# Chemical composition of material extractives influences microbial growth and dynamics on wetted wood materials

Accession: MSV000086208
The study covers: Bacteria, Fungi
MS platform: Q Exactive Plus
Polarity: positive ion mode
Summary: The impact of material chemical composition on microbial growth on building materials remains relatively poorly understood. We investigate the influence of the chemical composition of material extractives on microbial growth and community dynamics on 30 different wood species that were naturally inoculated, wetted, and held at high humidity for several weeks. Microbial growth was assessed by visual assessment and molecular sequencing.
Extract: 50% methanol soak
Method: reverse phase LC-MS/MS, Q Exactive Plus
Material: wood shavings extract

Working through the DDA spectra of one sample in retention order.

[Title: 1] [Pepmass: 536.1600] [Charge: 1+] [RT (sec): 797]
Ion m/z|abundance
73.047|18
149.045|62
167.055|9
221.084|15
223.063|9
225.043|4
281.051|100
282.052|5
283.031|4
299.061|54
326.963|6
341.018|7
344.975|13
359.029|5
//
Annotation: Not annotated.

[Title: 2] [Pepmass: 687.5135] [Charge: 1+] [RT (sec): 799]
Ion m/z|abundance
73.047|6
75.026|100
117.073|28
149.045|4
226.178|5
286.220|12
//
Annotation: No confident match or formula.

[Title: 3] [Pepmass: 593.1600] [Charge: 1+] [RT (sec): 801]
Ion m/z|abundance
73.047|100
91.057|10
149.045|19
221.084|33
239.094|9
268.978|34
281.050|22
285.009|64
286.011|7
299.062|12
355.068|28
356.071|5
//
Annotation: Unknown.

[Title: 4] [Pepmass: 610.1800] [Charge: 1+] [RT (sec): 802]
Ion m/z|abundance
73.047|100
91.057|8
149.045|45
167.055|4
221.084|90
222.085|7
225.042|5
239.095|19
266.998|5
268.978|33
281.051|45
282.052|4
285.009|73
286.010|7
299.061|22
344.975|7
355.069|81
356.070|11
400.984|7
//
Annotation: Not annotated.

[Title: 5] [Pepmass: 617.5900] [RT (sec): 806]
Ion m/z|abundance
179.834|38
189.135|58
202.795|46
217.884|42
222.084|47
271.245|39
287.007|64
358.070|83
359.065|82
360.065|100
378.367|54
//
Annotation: No confident match or formula.

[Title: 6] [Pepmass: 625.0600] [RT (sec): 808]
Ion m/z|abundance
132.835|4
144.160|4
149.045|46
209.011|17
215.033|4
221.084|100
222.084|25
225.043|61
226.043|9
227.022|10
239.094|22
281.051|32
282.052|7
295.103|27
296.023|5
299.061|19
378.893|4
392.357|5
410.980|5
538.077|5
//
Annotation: Not annotated.

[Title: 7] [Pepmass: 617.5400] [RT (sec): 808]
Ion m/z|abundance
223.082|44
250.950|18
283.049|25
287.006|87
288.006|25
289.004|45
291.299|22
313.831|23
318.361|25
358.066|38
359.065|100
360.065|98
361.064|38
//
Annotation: Unknown.

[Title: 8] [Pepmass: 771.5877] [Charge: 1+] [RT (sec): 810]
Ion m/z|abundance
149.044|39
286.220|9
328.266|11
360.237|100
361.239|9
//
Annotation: No annotation.

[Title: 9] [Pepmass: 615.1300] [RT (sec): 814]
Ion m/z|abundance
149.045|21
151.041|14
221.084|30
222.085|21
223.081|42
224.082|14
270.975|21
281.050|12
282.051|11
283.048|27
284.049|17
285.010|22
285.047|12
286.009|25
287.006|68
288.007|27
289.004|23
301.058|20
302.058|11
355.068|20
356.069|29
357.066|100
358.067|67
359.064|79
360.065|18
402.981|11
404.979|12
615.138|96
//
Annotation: Unassigned.

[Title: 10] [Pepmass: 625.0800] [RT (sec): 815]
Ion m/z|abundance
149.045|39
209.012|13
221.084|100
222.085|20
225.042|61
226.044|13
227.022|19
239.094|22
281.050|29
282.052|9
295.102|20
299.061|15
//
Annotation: Unassigned.

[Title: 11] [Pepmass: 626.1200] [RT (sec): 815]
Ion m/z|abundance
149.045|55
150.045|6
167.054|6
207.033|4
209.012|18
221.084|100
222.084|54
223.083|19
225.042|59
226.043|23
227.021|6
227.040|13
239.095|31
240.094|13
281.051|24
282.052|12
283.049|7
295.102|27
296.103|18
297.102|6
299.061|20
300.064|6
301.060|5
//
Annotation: No confident match or formula.

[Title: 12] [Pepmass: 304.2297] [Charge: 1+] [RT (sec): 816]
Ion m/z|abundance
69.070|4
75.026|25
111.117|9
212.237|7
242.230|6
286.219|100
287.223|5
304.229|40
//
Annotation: Level 4: C16H34NO2S+.
Fragment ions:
69.070 = C5H9+
75.026 = C3H7S+
111.117 = C8H15+
212.237 = C14H30N+ loss of C2H4O2S
286.219 = C16H32NOS+ loss of H2O
304.229 = precursor
